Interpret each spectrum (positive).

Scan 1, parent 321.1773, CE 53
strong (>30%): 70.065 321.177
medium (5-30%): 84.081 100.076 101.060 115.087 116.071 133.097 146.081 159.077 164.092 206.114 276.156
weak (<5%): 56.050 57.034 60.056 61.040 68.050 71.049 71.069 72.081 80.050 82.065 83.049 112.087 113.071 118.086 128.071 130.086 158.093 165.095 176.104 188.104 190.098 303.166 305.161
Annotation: Likely formula C12H24N4O6 ([M+H]+, ion C12H25N4O6+). Class: Carboxylic acids and derivatives. Eluted at 17.8 min.
Assigned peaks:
70.065: C4H8N+
72.081: C4H10N+
82.065: C5H8N+
84.081: C5H10N+
100.076: C5H10NO+
101.060: C5H9O2+
115.087: C5H11N2O+
116.071: C5H10NO2+
118.086: C5H12NO2+
133.097: C5H13N2O2+
146.081: C6H12NO3+
159.077: C6H11N2O3+
164.092: C6H14NO4+
206.114: C7H16N3O4+
276.156: C11H22N3O5+
321.177: C12H25N4O6+ (precursor)

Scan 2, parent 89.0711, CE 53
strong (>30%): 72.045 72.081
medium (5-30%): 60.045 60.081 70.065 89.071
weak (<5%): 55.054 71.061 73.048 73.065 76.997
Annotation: Likely formula C3H8N2O ([M+H]+, ion C3H9N2O+). Eluted at 17.8 min.
Assigned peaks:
60.045: C2H6NO+
72.045: C3H6NO+
89.071: C3H9N2O+ (precursor)
Structure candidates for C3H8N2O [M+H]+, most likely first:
beta-alaninamide, NCCC(N)=O, p=0.19
other, p=0.81

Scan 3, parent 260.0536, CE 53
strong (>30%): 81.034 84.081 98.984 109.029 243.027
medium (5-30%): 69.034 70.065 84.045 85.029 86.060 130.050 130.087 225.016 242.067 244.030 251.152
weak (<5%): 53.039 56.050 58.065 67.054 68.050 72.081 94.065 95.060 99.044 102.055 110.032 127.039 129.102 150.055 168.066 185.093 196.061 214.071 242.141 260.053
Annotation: The ion is C6H15NO8P+. Eluted at 17.8 min.
Assigned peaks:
69.034: C4H5O+
81.034: C5H5O+
85.029: C4H5O2+
98.984: H4O4P+
109.029: C6H5O2+
127.039: C6H7O3+
225.016: C6H10O7P+
243.027: C6H12O8P+
260.053: C6H15NO8P+ (precursor)

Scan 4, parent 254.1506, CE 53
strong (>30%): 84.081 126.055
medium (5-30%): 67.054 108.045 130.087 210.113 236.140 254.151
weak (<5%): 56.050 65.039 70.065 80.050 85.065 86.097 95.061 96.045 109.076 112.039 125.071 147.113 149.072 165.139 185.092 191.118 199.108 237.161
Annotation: Likely formula C12H19N3O3 ([M+H]+, ion C12H20N3O3+). Class: Carboxylic acids and derivatives. Eluted at 18.0 min.
Assigned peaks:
67.054: C5H7+
84.081: C5H10N+
108.045: C6H6NO+
125.071: C6H9N2O+
126.055: C6H8NO2+
130.087: C6H12NO2+
191.118: C11H15N2O+
210.113: C11H16NO3+
236.140: C12H18N3O2+
254.151: C12H20N3O3+ (precursor)

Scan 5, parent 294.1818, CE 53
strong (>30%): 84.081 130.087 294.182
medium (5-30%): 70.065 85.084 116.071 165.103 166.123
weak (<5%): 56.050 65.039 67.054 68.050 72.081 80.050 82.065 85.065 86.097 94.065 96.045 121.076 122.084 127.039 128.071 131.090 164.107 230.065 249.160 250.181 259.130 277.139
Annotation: The ion is C15H24N3O3+. Class: Carboxylic acids and derivatives. Eluted at 18.1 min.
Assigned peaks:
67.054: C5H7+
70.065: C4H8N+
84.081: C5H10N+
116.071: C5H10NO2+
130.087: C6H12NO2+
165.103: C9H13N2O+
166.123: C10H16NO+
294.182: C15H24N3O3+ (precursor)

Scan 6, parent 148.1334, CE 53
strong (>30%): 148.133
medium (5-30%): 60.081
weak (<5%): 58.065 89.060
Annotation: The ion is C7H18NO2+. Class: Organonitrogen compounds. Eluted at 18.2 min.
Assigned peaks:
58.065: C3H8N+
60.081: C3H10N+
148.133: C7H18NO2+ (precursor)
Structure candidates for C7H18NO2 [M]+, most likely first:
2-(2-hydroxyethoxy)ethyl-trimethylazanium, C[N+](C)(C)CCOCCO, p=0.14
CC(O)C(O)C[N+](C)(C)C (in silico), p=0.08
2,4-dihydroxybutyl(trimethyl)azanium, C[N+](C)(C)CC(O)CCO, p=0.05
other, p=0.73

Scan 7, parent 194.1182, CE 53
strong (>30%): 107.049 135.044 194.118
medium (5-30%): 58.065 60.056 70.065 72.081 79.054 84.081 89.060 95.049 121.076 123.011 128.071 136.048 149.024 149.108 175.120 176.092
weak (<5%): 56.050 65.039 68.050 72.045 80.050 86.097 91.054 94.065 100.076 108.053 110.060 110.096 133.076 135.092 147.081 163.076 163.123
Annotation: The ion is C11H16NO2+. Eluted at 18.3 min.
Assigned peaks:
56.050: C3H6N+
58.065: C3H8N+
65.039: C5H5+
68.050: C4H6N+
70.065: C4H8N+
72.045: C3H6NO+
72.081: C4H10N+
79.054: C6H7+
80.050: C5H6N+
84.081: C5H10N+
86.097: C5H12N+
91.054: C7H7+
94.065: C6H8N+
95.049: C6H7O+
100.076: C5H10NO+
107.049: C7H7O+
110.060: C6H8NO+
110.096: C7H12N+
128.071: C6H10NO2+
135.044: C8H7O2+
147.081: C10H11O+
163.076: C10H11O2+
194.118: C11H16NO2+ (precursor)

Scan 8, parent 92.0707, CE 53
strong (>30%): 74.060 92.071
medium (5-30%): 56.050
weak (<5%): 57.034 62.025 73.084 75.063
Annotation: Likely formula C3H9NO2 ([M+H]+, ion C3H10NO2+). Class: Organooxygen compounds. Eluted at 18.3 min.
Assigned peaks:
56.050: C3H6N+
74.060: C3H8NO+
92.071: C3H10NO2+ (precursor)
Structure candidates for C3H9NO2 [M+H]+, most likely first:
Serinol, NC(CO)CO, p=0.45
3-aminopropane-1,2-diol, NCC(O)CO, p=0.21
other, p=0.34

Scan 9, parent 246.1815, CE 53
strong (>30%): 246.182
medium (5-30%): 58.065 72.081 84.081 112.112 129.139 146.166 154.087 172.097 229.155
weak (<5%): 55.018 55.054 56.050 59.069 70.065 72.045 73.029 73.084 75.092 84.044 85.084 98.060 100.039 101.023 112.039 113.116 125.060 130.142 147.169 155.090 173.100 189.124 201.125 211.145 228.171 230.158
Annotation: The ion is C11H24N3O3+. Class: Carboxylic acids and derivatives. Eluted at 18.3 min.
Assigned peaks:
55.018: C3H3O+
55.054: C4H7+
58.065: C3H8N+
70.065: C4H8N+
72.045: C3H6NO+
72.081: C4H10N+
73.029: C3H5O2+
75.092: C3H11N2+
84.044: C4H6NO+
84.081: C5H10N+
100.039: C4H6NO2+
101.023: C4H5O3+
112.112: C7H14N+
129.139: C7H17N2+
146.166: C7H20N3+
154.087: C8H12NO2+
172.097: C8H14NO3+
189.124: C8H17N2O3+
211.145: C11H19N2O2+
228.171: C11H22N3O2+
229.155: C11H21N2O3+
246.182: C11H24N3O3+ (precursor)

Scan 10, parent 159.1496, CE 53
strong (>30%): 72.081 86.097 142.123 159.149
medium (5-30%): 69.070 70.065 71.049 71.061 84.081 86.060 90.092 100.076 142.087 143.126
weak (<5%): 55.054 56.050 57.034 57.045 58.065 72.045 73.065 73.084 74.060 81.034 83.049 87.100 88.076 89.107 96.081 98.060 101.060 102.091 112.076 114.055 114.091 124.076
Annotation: Likely formula C8H18N2O ([M+H]+, ion C8H19N2O+). Class: Carboximidic acids and derivatives. Eluted at 18.4 min.
Assigned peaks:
69.070: C5H9+
70.065: C4H8N+
71.049: C4H7O+
71.061: C3H7N2+
72.081: C4H10N+
84.081: C5H10N+
86.060: C4H8NO+
86.097: C5H12N+
90.092: C4H12NO+
100.076: C5H10NO+
142.123: C8H16NO+
159.149: C8H19N2O+ (precursor)
Structure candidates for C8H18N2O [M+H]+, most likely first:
CCC=C(O)NCCCCN (in silico), p=0.12
other, p=0.88

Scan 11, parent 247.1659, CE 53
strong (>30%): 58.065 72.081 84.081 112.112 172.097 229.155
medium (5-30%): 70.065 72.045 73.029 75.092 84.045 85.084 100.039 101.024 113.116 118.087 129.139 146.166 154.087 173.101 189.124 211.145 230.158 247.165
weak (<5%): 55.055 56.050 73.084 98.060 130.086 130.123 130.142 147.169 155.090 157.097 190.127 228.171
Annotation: Likely formula C11H22N2O4 ([M+H]+, ion C11H23N2O4+). Eluted at 18.4 min.
Assigned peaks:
58.065: C3H8N+
70.065: C4H8N+
72.045: C3H6NO+
72.081: C4H10N+
73.029: C3H5O2+
75.092: C3H11N2+
84.045: C4H6NO+
84.081: C5H10N+
100.039: C4H6NO2+
101.024: C4H5O3+
112.112: C7H14N+
118.087: C5H12NO2+
129.139: C7H17N2+
130.086: C6H12NO2+
154.087: C8H12NO2+
172.097: C8H14NO3+
189.124: C8H17N2O3+
211.145: C11H19N2O2+
229.155: C11H21N2O3+
247.165: C11H23N2O4+ (precursor)

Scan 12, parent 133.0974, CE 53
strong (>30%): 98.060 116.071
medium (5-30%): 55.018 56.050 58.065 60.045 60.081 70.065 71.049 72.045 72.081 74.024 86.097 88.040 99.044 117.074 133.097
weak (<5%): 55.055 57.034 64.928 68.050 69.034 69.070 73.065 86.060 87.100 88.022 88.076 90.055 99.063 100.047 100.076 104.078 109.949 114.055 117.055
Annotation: The ion is C5H13N2O2+. Eluted at 18.5 min.
Assigned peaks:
55.018: C3H3O+
55.055: C4H7+
56.050: C3H6N+
58.065: C3H8N+
60.045: C2H6NO+
60.081: C3H10N+
70.065: C4H8N+
71.049: C4H7O+
72.045: C3H6NO+
72.081: C4H10N+
74.024: C2H4NO2+
88.040: C3H6NO2+
98.060: C5H8NO+
116.071: C5H10NO2+
133.097: C5H13N2O2+ (precursor)
Structure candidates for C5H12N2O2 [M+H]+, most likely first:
4-amino-5-hydroxypentanamide, NC(=O)CCC(N)CO, p=0.18
5-amino-4-hydroxypentanamide, NCC(O)CCC(N)=O, p=0.04
other, p=0.78

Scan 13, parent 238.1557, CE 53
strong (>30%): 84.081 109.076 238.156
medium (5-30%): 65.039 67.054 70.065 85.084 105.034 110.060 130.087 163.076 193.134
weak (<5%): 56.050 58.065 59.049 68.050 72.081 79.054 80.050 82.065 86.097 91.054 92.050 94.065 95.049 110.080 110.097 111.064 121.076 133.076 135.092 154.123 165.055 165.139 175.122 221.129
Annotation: The ion is C12H20N3O2+. Class: Carboxylic acids and derivatives. Eluted at 18.5 min.
Assigned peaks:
65.039: C5H5+
67.054: C5H7+
70.065: C4H8N+
84.081: C5H10N+
92.050: C6H6N+
105.034: C7H5O+
109.076: C6H9N2+
110.060: C6H8NO+
130.087: C6H12NO2+
163.076: C10H11O2+
193.134: C11H17N2O+
238.156: C12H20N3O2+ (precursor)

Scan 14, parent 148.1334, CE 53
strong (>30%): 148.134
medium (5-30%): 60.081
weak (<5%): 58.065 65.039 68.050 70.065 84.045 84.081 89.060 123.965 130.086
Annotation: The ion is C7H18NO2+. Class: Organonitrogen compounds. Eluted at 18.6 min.
Assigned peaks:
58.065: C3H8N+
60.081: C3H10N+
65.039: C5H5+
68.050: C4H6N+
70.065: C4H8N+
84.081: C5H10N+
148.134: C7H18NO2+ (precursor)
Structure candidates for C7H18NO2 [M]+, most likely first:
2-(2-hydroxyethoxy)ethyl-trimethylazanium, C[N+](C)(C)CCOCCO, p=0.14
CC(O)C(O)C[N+](C)(C)C (in silico), p=0.08
2,4-dihydroxybutyl(trimethyl)azanium, C[N+](C)(C)CC(O)CCO, p=0.05
other, p=0.73

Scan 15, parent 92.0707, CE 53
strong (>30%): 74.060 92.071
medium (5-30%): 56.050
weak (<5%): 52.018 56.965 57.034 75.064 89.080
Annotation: Likely formula C3H9NO2 ([M+H]+, ion C3H10NO2+). Class: Organooxygen compounds. Eluted at 18.6 min.
Assigned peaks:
56.050: C3H6N+
74.060: C3H8NO+
92.071: C3H10NO2+ (precursor)
Structure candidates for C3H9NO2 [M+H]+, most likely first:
Serinol, NC(CO)CO, p=0.44
3-aminopropane-1,2-diol, NCC(O)CO, p=0.21
other, p=0.35

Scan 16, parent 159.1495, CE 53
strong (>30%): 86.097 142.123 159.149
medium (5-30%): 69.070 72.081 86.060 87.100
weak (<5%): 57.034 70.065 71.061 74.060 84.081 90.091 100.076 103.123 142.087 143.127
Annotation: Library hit: C3:0 Cadaverine; C8H18N2O; [M+H]+; CCC(=O)NCCCCCN. Eluted at 18.7 min.
Assigned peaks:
57.034: C3H5O+
69.070: C5H9+
74.060: C3H8NO+
86.060: C4H8NO+ (*CNC(=O)CC)
86.097: C5H12N+ (*CCCCCN)
103.123: C5H15N2+ (*NCCCCCN)
142.123: C8H16NO+
159.149: C8H19N2O+ (precursor)

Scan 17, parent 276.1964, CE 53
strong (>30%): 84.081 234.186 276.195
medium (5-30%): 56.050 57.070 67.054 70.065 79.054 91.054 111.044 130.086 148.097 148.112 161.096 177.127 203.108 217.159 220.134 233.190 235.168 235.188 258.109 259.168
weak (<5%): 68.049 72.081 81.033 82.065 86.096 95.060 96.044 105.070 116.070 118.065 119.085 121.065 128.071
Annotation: The ion is C17H26NO2+. Eluted at 18.8 min.
Assigned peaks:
56.050: C3H6N+
57.070: C4H9+
67.054: C5H7+
68.049: C4H6N+
70.065: C4H8N+
79.054: C6H7+
81.033: C5H5O+
82.065: C5H8N+
84.081: C5H10N+
91.054: C7H7+
105.070: C8H9+
111.044: C6H7O2+
118.065: C8H8N+
130.086: C6H12NO2+
148.112: C10H14N+
161.096: C11H13O+
177.127: C12H17O+
203.108: C13H15O2+
217.159: C15H21O+
220.134: C13H18NO2+
233.190: C16H25O+
234.186: C15H24NO+
276.195: C17H26NO2+ (precursor)

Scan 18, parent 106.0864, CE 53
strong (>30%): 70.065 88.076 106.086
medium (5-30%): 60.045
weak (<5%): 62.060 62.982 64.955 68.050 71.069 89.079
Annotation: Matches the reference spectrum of Diethanolamine. Formula C4H11NO2, ion [M+H]+, structure OCCNCCO. Compound class: Organic nitrogen compounds / Organonitrogen compounds. Eluted at 18.8 min.
Assigned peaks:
60.045: C2H6NO+
62.060: C2H8NO+
70.065: C4H8N+
88.076: C4H10NO+
106.086: C4H12NO2+ (precursor)

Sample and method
Study organism: Mus musculus
Mass spectrometer: Thermo Q Exactive Orbitrap
Run details: chromatography: HILIC; Merck SeQuant ZIC-pHILIC (150 x 2.1mm,5um); material: Feces
Dataset: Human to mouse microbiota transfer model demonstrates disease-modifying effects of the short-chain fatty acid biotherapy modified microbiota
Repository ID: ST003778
